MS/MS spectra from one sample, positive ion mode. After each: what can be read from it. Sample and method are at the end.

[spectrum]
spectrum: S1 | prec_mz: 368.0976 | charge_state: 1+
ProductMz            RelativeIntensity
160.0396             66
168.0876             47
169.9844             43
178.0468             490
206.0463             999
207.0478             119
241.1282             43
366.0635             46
Ion C16H18NO9+, likely [M+H]+ of C16H17NO9; structure open. Estimated probability 0.95. Elutes at 0.7 min.
Peak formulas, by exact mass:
m/z 206.0463 C10H8NO4+ loss of C6H10O5
m/z 160.0396 C9H6NO2+
Candidates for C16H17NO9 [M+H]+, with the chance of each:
Xanthurenate-8-O-glucoside, O=C(O)c1cc(O)c2cccc(OC3OC(CO)C(O)C(O)C3O)c2n1, p=0.14
other, p=0.86

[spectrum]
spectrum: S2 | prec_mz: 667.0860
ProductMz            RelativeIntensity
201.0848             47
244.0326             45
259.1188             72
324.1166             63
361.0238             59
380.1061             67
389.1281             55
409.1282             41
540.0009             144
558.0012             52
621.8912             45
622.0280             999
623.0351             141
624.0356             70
No confident match or formula. Elutes at 0.9 min.

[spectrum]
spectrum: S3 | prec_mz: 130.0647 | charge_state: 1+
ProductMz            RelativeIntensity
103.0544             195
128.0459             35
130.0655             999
Composition C9H8N+; not identified further. Estimated probability 1.00. Elutes at 2.3 min.
Peak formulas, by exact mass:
m/z 130.0655 C9H8N+ precursor
m/z 103.0544 C8H7+ loss of HCN

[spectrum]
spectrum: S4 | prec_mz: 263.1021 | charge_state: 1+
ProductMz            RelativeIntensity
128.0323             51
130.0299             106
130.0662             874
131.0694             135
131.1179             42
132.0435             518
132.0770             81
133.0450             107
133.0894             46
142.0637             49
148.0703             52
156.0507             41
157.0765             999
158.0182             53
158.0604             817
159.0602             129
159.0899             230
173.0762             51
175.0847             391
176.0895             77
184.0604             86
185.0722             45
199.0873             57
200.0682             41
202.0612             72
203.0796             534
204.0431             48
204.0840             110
Ion C13H15N2O4+, likely [M+H]+ of C13H14N2O4; structure open. Estimated probability 0.94. Elutes at 2.3 min.
Peak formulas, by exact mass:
m/z 203.0796 C11H11N2O2+ loss of C2H4O2
m/z 199.0873 C12H11N2O+ loss of CH2O2 + H2O
m/z 185.0722 C11H9N2O+ loss of C2H6O3
m/z 184.0604 C8H10NO4+ loss of C5H5N
m/z 175.0847 C10H11N2O+ loss of C3H4O3
m/z 159.0899 C10H11N2+ loss of C3H4O4
m/z 158.0604 C10H8NO+ loss of C3H7NO3
m/z 157.0765 C10H9N2+ loss of C3H6O4
m/z 142.0637 C10H8N+ loss of C3H7NO4
m/z 132.0435 C8H6NO+ loss of C5H9NO3
m/z 130.0662 C9H8N+ loss of C4H7NO4
Candidates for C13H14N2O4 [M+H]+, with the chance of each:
CC(=O)N1C(C(=O)O)CC2(O)c3ccccc3NC12, p=0.33
2-acetamido-3-(2-oxo-1,3-dihydroindol-3-yl)propanoic acid, CC(=O)NC(CC1C(=O)Nc2ccccc21)C(=O)O, p=0.03
CC(=O)N1c2ccccc2C2(O)CC(C(=O)O)NC12 (in silico), p=0.03
other, p=0.61

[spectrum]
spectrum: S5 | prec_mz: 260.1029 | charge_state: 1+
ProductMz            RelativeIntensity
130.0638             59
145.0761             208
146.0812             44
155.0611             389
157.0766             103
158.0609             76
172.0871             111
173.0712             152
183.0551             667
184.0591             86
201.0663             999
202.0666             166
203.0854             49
Ion C13H14N3O3+, likely [M+H]+ of C13H13N3O3; structure open. Likely class: Carboxylic acids and derivatives. Estimated probability 0.97. Elutes at 2.4 min.
Peak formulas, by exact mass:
m/z 201.0663 C11H9N2O2+ loss of C2H5NO
m/z 183.0551 C11H7N2O+ loss of C2H7NO2
m/z 173.0712 C10H9N2O+ loss of C3H5NO2
m/z 172.0871 C10H10N3+ loss of C3H4O3
m/z 158.0609 C10H8NO+ loss of C3H6N2O2
m/z 157.0766 C10H9N2+ loss of C3H5NO3
m/z 155.0611 C10H7N2+ loss of C3H7NO3
m/z 145.0761 C9H9N2+ loss of C4H5NO3
m/z 130.0638 C9H8N+ loss of C4H6N2O3
Candidates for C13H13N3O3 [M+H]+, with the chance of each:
2-acetamido-3-quinoxalin-2-ylpropanoic acid, CC(=O)NC(Cc1cnc2ccccc2n1)C(=O)O, p=0.09
CC(=O)NC(Cc1ncnc2ccccc12)C(=O)O (in silico), p=0.04
other, p=0.87

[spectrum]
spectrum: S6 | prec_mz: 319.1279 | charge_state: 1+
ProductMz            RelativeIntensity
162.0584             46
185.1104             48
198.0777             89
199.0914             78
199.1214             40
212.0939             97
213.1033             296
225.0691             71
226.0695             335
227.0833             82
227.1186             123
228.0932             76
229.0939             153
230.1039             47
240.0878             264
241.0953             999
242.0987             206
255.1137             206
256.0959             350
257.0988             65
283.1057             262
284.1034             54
Ion C16H19N2O5+, likely [M+H]+ of C16H18N2O5; structure open. Estimated probability 0.93. Elutes at 3.3 min.
Peak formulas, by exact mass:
m/z 283.1057 C16H15N2O3+ loss of 2 H2O
m/z 256.0959 C15H14NO3+ loss of CH5NO2
m/z 255.1137 C15H15N2O2+ loss of CH2O2 + H2O
m/z 241.0953 C14H13N2O2+ loss of C2H6O3
m/z 240.0878 C11H14NO5+ loss of C5H5N
m/z 227.1186 C14H15N2O+ loss of C2H4O4
m/z 227.0833 C13H11N2O2+ loss of C3H8O3
m/z 226.0695 C10H12NO5+ loss of C6H7N
m/z 213.1033 C13H13N2O+ loss of C3H6O4
m/z 199.1214 C13H15N2+ loss of C3H4O5
Candidates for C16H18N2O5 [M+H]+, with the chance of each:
C=CC1=C(C)C(O)(C=C2NC(=O)C(CCC(=O)O)=C2C)NC1=O, p=0.09
C=CC1=C(C)C(=O)NC1(O)C=C1NC(=O)C(CCC(=O)O)=C1C, p=0.08
C=CC1=C(C)C(=O)NC1=CC1(O)NC(=O)C(CCC(=O)O)=C1C, p=0.05
other, p=0.78

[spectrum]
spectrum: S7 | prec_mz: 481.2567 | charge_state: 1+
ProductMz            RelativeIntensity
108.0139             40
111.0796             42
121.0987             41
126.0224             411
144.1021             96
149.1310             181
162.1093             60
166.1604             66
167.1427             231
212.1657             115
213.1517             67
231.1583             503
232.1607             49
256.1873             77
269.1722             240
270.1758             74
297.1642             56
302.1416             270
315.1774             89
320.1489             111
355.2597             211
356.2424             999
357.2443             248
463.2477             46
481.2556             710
Ion C21H41N2O8S+, likely [M+H]+ of C21H40N2O8S; structure open. Likely class: Fatty Acyls. Estimated probability 0.93. Elutes at 3.5 min.
Peak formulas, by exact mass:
m/z 481.2556 C21H41N2O8S+ precursor
m/z 463.2477 C21H39N2O7S+ loss of H2O
m/z 356.2424 C19H34NO5+ loss of C2H7NO3S
m/z 355.2597 C19H35N2O4+ loss of C2H6O4S
m/z 320.1489 C14H26NO5S+ loss of C7H15NO3
m/z 302.1416 C14H24NO4S+ loss of C7H17NO4
m/z 297.1642 C11H25N2O7+ loss of C10H16OS
m/z 231.1583 C12H23O4+
m/z 212.1657 C12H22NO2+
m/z 167.1427 C11H19O+
m/z 149.1310 C11H17+
m/z 144.1021 C7H14NO2+
m/z 126.0224 C2H8NO3S+
m/z 111.0796 C7H11O+
Candidates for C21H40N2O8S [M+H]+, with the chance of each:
C[N+](C)(C)CC(CC(=O)[O-])OC(=O)CCCCCCCCCCC(=O)NCCS(=O)(=O)O (in silico), p=0.22
other, p=0.78

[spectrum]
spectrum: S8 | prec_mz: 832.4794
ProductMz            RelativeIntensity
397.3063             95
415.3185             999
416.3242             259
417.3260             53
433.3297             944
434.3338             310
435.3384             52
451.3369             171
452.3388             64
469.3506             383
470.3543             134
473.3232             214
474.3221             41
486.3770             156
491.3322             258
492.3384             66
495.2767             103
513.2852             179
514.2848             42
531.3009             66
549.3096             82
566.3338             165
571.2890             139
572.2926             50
Unassigned. Elutes at 4.0 min.

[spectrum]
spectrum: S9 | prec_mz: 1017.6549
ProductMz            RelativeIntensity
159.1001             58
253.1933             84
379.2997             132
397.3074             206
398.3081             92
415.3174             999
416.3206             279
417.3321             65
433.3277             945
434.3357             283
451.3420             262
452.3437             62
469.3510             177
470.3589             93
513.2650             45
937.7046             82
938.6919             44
No confident match or formula. Elutes at 4.0 min.

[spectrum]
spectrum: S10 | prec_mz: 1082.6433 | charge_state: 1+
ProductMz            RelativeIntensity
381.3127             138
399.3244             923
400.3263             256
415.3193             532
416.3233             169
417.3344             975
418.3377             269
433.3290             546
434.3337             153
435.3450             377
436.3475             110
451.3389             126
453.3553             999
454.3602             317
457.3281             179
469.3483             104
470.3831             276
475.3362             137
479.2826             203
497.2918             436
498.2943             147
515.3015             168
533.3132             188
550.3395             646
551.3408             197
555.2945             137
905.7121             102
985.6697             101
Composition C54H100NO16S2+; not identified further. This ion alone may not settle the call. Estimated probability 0.95. Elutes at 4.6 min.
Peak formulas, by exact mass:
m/z 457.3281 C29H45O4+
m/z 435.3450 C27H47O4+
m/z 433.3290 C27H45O4+
m/z 417.3344 C27H45O3+
m/z 399.3244 C27H43O2+
m/z 381.3127 C27H41O+

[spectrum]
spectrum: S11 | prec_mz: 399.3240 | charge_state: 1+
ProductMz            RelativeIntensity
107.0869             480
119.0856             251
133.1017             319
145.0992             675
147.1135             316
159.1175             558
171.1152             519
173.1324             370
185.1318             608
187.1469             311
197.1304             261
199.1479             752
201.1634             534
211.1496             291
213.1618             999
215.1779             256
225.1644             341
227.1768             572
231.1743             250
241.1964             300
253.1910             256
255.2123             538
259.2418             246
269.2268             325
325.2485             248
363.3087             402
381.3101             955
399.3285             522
Composition C27H43O2+; not identified further. Likely class: Steroids and steroid derivatives. Estimated probability 1.00. Elutes at 4.7 min.
Peak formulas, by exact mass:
m/z 399.3285 C27H43O2+ precursor
m/z 269.2268 C20H29+ loss of C7H14O2
m/z 259.2418 C19H31+ loss of C8H12O2
m/z 255.2123 C19H27+ loss of C8H16O2
m/z 241.1964 C18H25+ loss of C9H18O2
m/z 231.1743 C16H23O+ loss of C11H20O
m/z 227.1768 C17H23+ loss of C10H20O2
m/z 225.1644 C17H21+ loss of C10H22O2
m/z 215.1779 C16H23+ loss of C11H20O2
m/z 213.1618 C16H21+ loss of C11H22O2
m/z 211.1496 C16H19+ loss of C11H24O2
m/z 201.1634 C15H21+ loss of C12H22O2
m/z 199.1479 C15H19+
m/z 197.1304 C15H17+
m/z 187.1469 C14H19+
m/z 185.1318 C14H17+
m/z 173.1324 C13H17+
m/z 171.1152 C13H15+
m/z 159.1175 C12H15+
m/z 133.1017 C10H13+
m/z 119.0856 C9H11+
Candidates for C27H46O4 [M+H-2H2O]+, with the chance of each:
3alpha,7alpha,12alpha-trihydroxy-5beta-cholestan-26-al, CC(C=O)CCCC(C)C1CCC2C3C(O)CC4CC(O)CCC4(C)C3CC(O)C12C, p=0.15
other, p=0.85

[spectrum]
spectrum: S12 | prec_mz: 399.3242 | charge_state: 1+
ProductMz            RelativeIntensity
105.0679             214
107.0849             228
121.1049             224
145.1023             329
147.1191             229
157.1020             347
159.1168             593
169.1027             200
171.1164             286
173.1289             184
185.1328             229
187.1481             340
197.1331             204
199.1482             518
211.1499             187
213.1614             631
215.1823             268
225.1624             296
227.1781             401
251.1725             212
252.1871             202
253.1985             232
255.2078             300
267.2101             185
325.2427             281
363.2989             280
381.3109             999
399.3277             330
Composition C27H43O2+; not identified further. Likely class: Steroids and steroid derivatives. Estimated probability 1.00. Elutes at 4.7 min.
Peak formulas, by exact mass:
m/z 399.3277 C27H43O2+ precursor
m/z 381.3109 C27H41O+ loss of H2O
m/z 267.2101 C20H27+ loss of C7H16O2
m/z 255.2078 C19H27+ loss of C8H16O2
m/z 227.1781 C17H23+ loss of C10H20O2
m/z 225.1624 C17H21+ loss of C10H22O2
m/z 213.1614 C16H21+ loss of C11H22O2
m/z 199.1482 C15H19+
m/z 197.1331 C15H17+
m/z 187.1481 C14H19+
m/z 185.1328 C14H17+
m/z 171.1164 C13H15+
m/z 159.1168 C12H15+
m/z 157.1020 C12H13+
m/z 145.1023 C11H13+
m/z 107.0849 C8H11+

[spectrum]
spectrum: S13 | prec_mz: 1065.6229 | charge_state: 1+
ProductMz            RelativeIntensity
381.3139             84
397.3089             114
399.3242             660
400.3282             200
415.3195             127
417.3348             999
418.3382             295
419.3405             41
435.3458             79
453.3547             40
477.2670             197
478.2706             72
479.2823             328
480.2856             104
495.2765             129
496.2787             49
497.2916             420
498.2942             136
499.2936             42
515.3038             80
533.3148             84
Composition C54H97O16S2+; not identified further. Likely class: Steroids and steroid derivatives. Estimated probability 1.00. Elutes at 4.7 min.
Peak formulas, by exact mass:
m/z 417.3348 C27H45O3+
m/z 399.3242 C27H43O2+
m/z 381.3139 C27H41O+
Candidates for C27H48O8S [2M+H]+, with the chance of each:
5b-Cyprinol sulfate, CC(CCCC(CO)COS(=O)(=O)O)C1CCC2C3C(O)CC4CC(O)CCC4(C)C3CC(O)C12C, p=0.24
CC(CCCC(CO)COS(=O)(=O)O)C1CCC2C3C(O)CC4CC(O)CCC4(C)C3C(O)CC12C, p=0.07
CC(CCCC(C)(O)COS(=O)(=O)O)C1CCC2C3C(O)CC4CC(O)CCC4(C)C3CC(O)C12C, p=0.03
other, p=0.66

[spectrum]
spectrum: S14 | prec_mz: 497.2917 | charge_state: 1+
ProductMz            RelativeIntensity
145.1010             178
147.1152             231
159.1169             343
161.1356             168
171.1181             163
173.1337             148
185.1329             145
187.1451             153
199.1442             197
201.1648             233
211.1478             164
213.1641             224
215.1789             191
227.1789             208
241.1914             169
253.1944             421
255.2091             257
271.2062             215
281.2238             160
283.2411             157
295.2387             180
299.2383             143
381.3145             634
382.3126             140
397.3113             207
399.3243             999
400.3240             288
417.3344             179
Composition C27H45O6S+; not identified further. Likely class: Steroids and steroid derivatives. Estimated probability 1.00. Elutes at 4.8 min.
Peak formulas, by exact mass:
m/z 417.3344 C27H45O3+ loss of SO3
m/z 399.3243 C27H43O2+ loss of H2O4S
m/z 381.3145 C24H45OS+ loss of C3O5
m/z 295.2387 C22H31+
m/z 283.2411 C21H31+
m/z 281.2238 C21H29+
m/z 255.2091 C19H27+
m/z 253.1944 C19H25+
m/z 227.1789 C17H23+
m/z 215.1789 C16H23+
m/z 213.1641 C16H21+
m/z 211.1478 C16H19+
m/z 185.1329 C14H17+
m/z 173.1337 C13H17+
m/z 171.1181 C13H15+
m/z 161.1356 C9H21S+
m/z 159.1169 C12H15+
m/z 147.1152 C11H15+
m/z 145.1010 C11H13+

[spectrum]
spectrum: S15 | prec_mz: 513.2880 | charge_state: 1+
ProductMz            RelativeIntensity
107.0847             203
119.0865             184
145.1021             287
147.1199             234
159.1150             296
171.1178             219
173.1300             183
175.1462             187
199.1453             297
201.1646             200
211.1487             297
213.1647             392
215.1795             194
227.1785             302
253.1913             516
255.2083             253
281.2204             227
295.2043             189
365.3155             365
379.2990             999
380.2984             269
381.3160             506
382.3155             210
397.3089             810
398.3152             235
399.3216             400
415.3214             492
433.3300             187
Composition C27H45O7S+; not identified further. Likely class: Steroids and steroid derivatives. Estimated probability 0.90. Elutes at 4.8 min.
Peak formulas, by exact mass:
m/z 433.3300 C27H45O4+ loss of SO3
m/z 415.3214 C27H43O3+ loss of H2O4S
m/z 397.3089 C24H45O2S+ loss of C3O5
m/z 381.3160 C24H45OS+ loss of C3O6
m/z 379.2990 C24H43OS+ loss of C3H2O6
m/z 255.2083 C19H27+
m/z 227.1785 C17H23+
m/z 215.1795 C16H23+
m/z 211.1487 C16H19+
m/z 201.1646 C15H21+
m/z 175.1462 C13H19+
m/z 171.1178 C13H15+
m/z 159.1150 C12H15+
m/z 147.1199 C8H19S+
m/z 145.1021 C11H13+
m/z 119.0865 C9H11+
m/z 107.0847 C8H11+

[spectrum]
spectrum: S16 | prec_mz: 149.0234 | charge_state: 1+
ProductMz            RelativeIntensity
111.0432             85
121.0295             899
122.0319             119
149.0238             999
Composition C8H5O3+; not identified further. Estimated probability 1.00. Elutes at 4.9 min.
Peak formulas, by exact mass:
m/z 149.0238 C8H5O3+ precursor
m/z 121.0295 C7H5O2+ loss of CO

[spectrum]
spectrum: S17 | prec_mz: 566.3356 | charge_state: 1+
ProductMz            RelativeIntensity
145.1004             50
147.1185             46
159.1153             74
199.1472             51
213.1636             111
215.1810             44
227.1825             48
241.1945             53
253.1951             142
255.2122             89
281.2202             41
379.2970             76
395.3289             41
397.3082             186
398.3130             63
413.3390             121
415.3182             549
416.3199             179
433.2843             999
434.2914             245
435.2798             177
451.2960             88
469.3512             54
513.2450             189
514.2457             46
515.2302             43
Composition C27H52NO9S+; not identified further. This ion alone may not settle the call. Estimated probability 0.94. Elutes at 5.1 min.
Peak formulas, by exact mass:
m/z 469.3512 C27H49O6+ loss of H3NO3S
m/z 434.2914 C22H44NO5S+ loss of C5H8O4
m/z 253.1951 C19H25+
m/z 241.1945 C18H25+
m/z 227.1825 C14H27S+
m/z 213.1636 C16H21+
m/z 199.1472 C15H19+
m/z 159.1153 C12H15+
m/z 147.1185 C8H19S+
m/z 145.1004 C11H13+

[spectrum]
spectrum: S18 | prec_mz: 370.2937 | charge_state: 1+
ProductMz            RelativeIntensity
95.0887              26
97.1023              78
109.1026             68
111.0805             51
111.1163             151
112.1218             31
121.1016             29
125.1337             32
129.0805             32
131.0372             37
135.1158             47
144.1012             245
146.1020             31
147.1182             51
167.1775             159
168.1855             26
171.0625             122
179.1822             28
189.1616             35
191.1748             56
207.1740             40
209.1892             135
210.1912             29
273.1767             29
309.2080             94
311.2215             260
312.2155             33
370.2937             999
Composition C21H40NO4+; not identified further. Likely class: Fatty Acyls. Estimated probability 1.00. Elutes at 5.2 min.
Peak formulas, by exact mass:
m/z 370.2937 C21H40NO4+ precursor
m/z 312.2155 C17H30NO4+ loss of C4H10
m/z 311.2215 C18H31O4+ loss of C3H9N
m/z 209.1892 C14H25O+ loss of C7H15NO3
m/z 207.1740 C14H23O+ loss of C7H17NO3
m/z 189.1616 C14H21+ loss of C7H19NO4
m/z 167.1775 C12H23+
m/z 144.1012 C7H14NO2+
m/z 135.1158 C10H15+
m/z 125.1337 C9H17+
m/z 121.1016 C9H13+
m/z 111.1163 C8H15+
m/z 111.0805 C7H11O+
m/z 97.1023 C7H13+

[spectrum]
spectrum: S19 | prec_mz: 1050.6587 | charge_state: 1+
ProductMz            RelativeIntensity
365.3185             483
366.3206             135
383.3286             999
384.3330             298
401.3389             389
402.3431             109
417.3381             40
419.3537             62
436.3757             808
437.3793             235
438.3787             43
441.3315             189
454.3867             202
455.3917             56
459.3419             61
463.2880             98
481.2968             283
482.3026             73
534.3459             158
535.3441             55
Ion C54H100NO14S2+, likely [2M+NH4]+ of C27H48O7S; structure open. Likely class: Steroids and steroid derivatives. This ion alone may not settle the call. Estimated probability 0.92. Elutes at 5.3 min.
Peak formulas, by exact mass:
m/z 459.3419 C29H47O4+
m/z 454.3867 C27H52NO4+
m/z 441.3315 C29H45O3+
m/z 436.3757 C27H50NO3+
m/z 401.3389 C27H45O2+
m/z 383.3286 C27H43O+
m/z 365.3185 C27H41+

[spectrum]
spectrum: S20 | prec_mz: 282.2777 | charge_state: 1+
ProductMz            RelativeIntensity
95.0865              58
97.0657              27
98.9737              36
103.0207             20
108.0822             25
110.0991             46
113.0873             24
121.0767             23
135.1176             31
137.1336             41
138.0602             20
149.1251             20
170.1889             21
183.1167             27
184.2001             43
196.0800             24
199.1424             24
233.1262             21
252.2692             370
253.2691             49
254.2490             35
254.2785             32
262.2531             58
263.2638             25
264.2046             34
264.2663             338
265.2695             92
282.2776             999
Composition C18H36NO+; not identified further. Estimated probability 1.00. Elutes at 5.4 min.
Peak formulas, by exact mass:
m/z 282.2776 C18H36NO+ precursor
m/z 264.2663 C18H34N+ loss of H2O
m/z 254.2490 C16H32NO+ loss of C2H4
m/z 252.2692 C17H34N+ loss of CH2O
m/z 170.1889 C11H24N+ loss of C7H12O
m/z 137.1336 C10H17+ loss of C8H19NO
m/z 135.1176 C10H15+ loss of C8H21NO
m/z 97.0657 C6H9O+ loss of C12H27N
m/z 95.0865 C7H11+ loss of C11H25NO

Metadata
Source given for the study: animalia
MS platform: maXis
Preparation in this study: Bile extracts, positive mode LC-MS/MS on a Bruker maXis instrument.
Method: positive mode LC-MS/MS, maXis
Material: bile
Project: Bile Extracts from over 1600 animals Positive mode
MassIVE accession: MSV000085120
